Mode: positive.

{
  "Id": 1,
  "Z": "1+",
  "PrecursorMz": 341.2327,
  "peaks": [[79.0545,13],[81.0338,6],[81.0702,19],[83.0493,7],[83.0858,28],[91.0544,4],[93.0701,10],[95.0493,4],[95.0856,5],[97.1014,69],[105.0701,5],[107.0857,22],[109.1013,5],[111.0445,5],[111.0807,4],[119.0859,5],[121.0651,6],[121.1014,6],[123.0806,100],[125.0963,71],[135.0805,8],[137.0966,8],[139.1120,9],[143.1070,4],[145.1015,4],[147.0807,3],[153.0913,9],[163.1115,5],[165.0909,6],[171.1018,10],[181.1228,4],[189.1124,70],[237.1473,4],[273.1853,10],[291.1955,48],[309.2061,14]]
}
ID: Peaks explained: 189.1124 C9H17O4+, 125.0963 C8H13O+, 123.0806 C8H11O+, 97.1014 C7H13+. The ion is C19H33O5+. RT = 10.7 min

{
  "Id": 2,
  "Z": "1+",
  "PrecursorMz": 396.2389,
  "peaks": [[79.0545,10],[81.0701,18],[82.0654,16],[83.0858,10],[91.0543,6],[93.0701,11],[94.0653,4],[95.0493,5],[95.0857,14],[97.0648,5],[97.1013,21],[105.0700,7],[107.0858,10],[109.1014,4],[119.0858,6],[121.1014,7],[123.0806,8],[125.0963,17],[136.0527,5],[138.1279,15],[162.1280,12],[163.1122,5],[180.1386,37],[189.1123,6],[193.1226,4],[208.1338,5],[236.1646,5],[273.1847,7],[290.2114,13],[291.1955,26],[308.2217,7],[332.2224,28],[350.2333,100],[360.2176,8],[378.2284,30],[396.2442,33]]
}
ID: Fragments: 378.2284 C21H32NO5+, 350.2333 C20H32NO4+, 332.2224 C20H30NO3+, 291.1955 C18H27O3+, 180.1386 C11H18NO+, 97.1013 C7H13+. Ion C21H34NO6+, likely [M+H]+ of C21H33NO6; structure open. RT = 10.7 min

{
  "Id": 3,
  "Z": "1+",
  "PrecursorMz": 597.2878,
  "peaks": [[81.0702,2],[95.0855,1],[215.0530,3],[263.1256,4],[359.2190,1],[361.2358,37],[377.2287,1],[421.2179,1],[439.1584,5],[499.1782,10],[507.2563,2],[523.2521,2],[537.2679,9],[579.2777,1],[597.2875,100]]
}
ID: Assigned ions: 499.1782 C21H32NaO12+, 439.1584 C19H28NaO10+, 361.2358 C20H34NaO4+. Ion C28H46NaO12+, likely [M+Na]+ of C28H46O12; structure open. RT = 10.7 min

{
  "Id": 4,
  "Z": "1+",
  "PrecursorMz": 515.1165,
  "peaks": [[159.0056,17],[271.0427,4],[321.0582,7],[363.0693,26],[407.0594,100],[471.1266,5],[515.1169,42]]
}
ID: Peaks explained: 407.0594 C16H16NaO11+, 363.0693 C15H16NaO9+, 321.0582 C13H14NaO8+, 159.0056 C7H4NaO3+. Ion C23H24NaO12+, likely [M+Na]+ of C23H24O12; structure open. RT = 10.9 min

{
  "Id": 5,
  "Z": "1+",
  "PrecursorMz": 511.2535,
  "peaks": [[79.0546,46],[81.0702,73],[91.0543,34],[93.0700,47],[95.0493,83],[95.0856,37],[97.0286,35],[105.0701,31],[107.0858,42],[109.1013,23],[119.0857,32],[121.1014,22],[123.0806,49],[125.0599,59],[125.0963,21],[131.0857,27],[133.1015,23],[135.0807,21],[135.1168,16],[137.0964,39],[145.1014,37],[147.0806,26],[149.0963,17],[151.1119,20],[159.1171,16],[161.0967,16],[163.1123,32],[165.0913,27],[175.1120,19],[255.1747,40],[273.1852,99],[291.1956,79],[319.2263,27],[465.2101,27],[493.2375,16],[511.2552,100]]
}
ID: The ion is C26H39O10+. RT = 10.9 min

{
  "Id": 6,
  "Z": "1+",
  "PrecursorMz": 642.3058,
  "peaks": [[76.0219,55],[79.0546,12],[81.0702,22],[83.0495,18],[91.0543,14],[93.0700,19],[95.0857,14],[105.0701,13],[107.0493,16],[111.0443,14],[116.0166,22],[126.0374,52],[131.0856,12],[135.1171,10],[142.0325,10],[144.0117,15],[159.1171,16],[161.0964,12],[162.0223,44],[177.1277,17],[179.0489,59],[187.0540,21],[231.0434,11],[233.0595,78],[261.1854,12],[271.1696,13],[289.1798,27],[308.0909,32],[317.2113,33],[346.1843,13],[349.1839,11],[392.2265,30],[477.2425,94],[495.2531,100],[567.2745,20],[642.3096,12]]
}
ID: Fragments: 495.2531 C25H39N2O6S+, 477.2425 C25H37N2O5S+, 317.2113 C20H29O3+, 162.0223 C5H8NO3S+, 126.0374 C6H8NS+, 76.0219 C2H6NS+. Ion C30H48N3O10S+, likely [M+H]+ of C30H47N3O10S; structure open. Class: Carboxylic acids and derivatives. RT = 11.0 min.
Chance of each structure for C30H47N3O10S [M+H]+: prostaglandin A2-S-(R)-glutathione, CCCCCC(O)C=CC1C(SCC(NC(=O)CCC(N)C(=O)O)C(=O)NCC(=O)O)CC(=O)C1CC=CCCCC(=O)O: 7%; prostaglandin J2-S-(S)-glutathione, CCCCCC(O)C=CC1C(=O)CC(SCC(NC(=O)CCC(N)C(=O)O)C(=O)NCC(=O)O)C1CC=CCCCC(=O)O: 5%; other: 88%

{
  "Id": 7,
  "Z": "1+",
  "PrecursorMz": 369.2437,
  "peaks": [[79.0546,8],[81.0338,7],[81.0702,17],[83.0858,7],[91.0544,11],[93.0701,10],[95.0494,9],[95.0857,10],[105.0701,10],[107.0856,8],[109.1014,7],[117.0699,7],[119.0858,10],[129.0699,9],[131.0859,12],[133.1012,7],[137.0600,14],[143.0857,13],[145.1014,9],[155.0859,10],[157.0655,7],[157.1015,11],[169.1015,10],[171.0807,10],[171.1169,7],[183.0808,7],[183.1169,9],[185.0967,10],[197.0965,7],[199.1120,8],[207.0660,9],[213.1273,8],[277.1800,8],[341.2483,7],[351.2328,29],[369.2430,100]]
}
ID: Fragments: 351.2328 C24H31O2+, 137.0600 C8H9O2+, 81.0702 C6H9+. Ion formula probably C24H33O3+. RT = 11.0 min

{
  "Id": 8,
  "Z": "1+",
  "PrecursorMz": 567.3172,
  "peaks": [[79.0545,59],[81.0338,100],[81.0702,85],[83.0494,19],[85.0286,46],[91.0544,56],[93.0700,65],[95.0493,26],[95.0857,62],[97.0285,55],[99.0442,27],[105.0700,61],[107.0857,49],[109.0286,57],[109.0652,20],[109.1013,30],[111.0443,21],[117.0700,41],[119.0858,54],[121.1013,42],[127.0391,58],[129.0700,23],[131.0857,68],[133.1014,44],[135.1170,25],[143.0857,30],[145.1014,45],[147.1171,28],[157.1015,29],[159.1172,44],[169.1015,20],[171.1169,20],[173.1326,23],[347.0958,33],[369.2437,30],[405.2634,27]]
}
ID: Fragment formulas: 131.0857 C10H11+, 81.0702 C6H9+, 81.0338 C5H5O+. The ion is C30H47O10+. RT = 11.0 min

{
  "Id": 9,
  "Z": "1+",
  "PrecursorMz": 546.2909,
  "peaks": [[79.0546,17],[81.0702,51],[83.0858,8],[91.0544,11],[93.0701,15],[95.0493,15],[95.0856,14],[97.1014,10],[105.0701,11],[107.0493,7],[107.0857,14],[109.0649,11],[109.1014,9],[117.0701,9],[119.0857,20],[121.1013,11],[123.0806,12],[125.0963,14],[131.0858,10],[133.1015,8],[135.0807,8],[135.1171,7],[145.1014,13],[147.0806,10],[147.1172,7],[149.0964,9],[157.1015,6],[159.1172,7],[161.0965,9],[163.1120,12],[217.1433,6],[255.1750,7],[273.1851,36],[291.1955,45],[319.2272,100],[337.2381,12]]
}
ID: Fragments: 319.2272 C20H31O3+, 81.0702 C6H9+. Ion C26H44NO11+, likely [M+NH4]+ of C26H40O11; structure open. RT = 11.1 min

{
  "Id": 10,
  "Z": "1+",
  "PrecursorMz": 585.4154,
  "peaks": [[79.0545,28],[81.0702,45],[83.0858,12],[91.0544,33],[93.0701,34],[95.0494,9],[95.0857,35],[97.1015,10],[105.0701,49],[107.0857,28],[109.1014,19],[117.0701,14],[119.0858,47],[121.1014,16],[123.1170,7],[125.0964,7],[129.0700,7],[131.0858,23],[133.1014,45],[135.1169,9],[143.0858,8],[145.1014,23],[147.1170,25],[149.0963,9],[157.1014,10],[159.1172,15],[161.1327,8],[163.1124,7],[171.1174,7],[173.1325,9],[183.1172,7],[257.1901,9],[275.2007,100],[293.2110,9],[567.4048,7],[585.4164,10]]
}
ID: Fragments: 275.2007 C18H27O2+, 133.1014 C10H13+, 119.0858 C9H11+, 105.0701 C8H9+. The ion is C36H57O6+. RT = 11.1 min

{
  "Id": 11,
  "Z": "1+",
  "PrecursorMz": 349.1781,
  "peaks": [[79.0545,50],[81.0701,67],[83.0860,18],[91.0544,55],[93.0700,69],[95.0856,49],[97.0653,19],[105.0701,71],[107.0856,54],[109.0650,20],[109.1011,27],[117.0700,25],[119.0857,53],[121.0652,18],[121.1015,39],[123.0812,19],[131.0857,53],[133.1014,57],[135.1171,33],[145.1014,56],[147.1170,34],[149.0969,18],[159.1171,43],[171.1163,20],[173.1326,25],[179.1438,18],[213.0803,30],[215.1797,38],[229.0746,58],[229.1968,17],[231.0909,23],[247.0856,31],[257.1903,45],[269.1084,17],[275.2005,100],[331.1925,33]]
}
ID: Main product ions: 275.2005 C18H27O2+, 105.0701 C8H9+. Ion C18H30KO4+, likely [M+K]+ of C18H30O4; structure open. RT = 11.1 min

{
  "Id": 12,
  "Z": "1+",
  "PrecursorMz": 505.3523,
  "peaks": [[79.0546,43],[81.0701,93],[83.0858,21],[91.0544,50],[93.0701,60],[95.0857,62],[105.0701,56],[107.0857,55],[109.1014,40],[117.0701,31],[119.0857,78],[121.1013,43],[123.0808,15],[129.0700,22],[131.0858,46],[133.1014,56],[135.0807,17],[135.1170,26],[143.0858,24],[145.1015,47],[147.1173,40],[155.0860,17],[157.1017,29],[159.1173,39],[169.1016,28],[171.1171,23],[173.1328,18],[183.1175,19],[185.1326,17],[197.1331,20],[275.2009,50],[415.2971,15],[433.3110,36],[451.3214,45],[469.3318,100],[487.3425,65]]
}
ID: Fragment formulas: 487.3425 C30H47O5+, 469.3318 C30H45O4+, 119.0857 C9H11+, 81.0701 C6H9+. The ion is C30H49O6+. RT = 11.2 min

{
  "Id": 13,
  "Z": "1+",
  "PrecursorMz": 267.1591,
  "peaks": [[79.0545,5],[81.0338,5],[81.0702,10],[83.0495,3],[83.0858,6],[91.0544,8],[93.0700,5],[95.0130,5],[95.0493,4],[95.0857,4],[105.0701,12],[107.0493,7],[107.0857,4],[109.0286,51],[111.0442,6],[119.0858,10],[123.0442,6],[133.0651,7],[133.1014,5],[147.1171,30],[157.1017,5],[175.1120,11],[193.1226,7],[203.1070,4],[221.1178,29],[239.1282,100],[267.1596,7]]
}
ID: Assigned ions: 239.1282 C13H19O4+, 109.0286 C6H5O2+. Ion C15H23O4+, likely [M+H]+ of C15H22O4; structure open. Class: Fatty Acyls. RT = 11.2 min.
Chance of each structure for C15H22O4 [M+H]+: CCOC(=O)CCCCCCCc1ccc(C=O)o1 (in silico): 15%; other: 85%

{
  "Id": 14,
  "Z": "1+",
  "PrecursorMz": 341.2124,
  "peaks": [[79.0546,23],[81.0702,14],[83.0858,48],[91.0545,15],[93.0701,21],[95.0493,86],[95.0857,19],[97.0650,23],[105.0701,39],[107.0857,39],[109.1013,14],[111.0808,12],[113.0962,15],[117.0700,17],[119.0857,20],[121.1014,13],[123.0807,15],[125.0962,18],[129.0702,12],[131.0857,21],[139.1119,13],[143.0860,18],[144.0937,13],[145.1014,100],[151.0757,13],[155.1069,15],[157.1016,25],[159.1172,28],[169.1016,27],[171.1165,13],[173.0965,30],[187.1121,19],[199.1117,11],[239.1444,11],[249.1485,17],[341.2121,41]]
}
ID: Fragments: 145.1014 C11H13+, 95.0493 C6H7O+, 83.0858 C6H11+. The ion is C22H29O3+. RT = 11.3 min

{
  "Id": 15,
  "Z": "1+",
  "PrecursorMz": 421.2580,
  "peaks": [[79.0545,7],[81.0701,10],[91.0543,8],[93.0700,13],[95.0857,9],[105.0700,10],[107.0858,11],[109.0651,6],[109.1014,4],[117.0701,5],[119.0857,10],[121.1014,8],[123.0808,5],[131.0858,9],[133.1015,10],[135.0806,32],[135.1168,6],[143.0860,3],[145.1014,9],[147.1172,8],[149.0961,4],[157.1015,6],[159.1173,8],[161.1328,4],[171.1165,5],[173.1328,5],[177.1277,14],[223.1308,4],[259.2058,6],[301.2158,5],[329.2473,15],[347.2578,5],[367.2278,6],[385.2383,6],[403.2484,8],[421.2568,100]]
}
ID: Ion formula probably C24H37O6+. This ion alone may not settle the call. RT = 11.3 min

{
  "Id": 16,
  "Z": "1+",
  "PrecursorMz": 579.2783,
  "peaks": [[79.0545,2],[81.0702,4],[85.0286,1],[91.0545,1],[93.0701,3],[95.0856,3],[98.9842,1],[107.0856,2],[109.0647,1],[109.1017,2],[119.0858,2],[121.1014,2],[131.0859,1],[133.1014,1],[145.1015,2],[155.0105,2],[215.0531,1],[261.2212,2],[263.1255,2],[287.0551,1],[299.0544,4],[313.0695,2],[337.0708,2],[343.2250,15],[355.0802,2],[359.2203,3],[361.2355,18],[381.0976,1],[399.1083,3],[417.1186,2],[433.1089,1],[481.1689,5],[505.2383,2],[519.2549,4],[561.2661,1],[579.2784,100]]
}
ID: Assigned ions: 519.2549 C26H40NaO9+, 481.1689 C21H30NaO11+, 361.2355 C20H34NaO4+, 343.2250 C20H32NaO3+, 299.0544 C16H11O6+, 81.0702 C6H9+. Ion C28H44NaO11+, likely [M+Na]+ of C28H44O11; structure open. RT = 11.4 min

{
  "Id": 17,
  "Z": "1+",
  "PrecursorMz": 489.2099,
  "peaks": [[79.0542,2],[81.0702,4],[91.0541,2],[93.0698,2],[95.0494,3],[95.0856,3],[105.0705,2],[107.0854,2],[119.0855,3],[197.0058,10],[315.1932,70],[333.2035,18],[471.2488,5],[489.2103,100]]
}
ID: Ion C24H34NaO9+, likely [M+Na]+ of C24H34O9; structure open. RT = 11.4 min

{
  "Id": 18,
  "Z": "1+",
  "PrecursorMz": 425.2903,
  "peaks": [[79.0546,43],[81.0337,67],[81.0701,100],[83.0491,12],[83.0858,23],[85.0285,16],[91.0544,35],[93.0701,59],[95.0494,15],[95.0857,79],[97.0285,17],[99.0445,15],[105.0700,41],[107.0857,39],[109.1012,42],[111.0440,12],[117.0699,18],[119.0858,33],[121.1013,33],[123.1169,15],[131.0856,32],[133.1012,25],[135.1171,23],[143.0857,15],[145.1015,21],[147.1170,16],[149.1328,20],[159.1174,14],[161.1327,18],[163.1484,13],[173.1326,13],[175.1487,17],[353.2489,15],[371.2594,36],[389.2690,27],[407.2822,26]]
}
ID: Fragments: 95.0857 C7H11+, 93.0701 C7H9+, 81.0701 C6H9+, 81.0337 C5H5O+. The ion is C24H41O6+. RT = 11.5 min

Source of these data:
Organism listed for the study: Solanum lycopersicum
MS platform: Q Exactive
Sample: extract: methanol-water (1:1); method: Scherzo column, positive ESI, Q Exactive
Study: Tomato Endophyte Positive Mode
MassIVE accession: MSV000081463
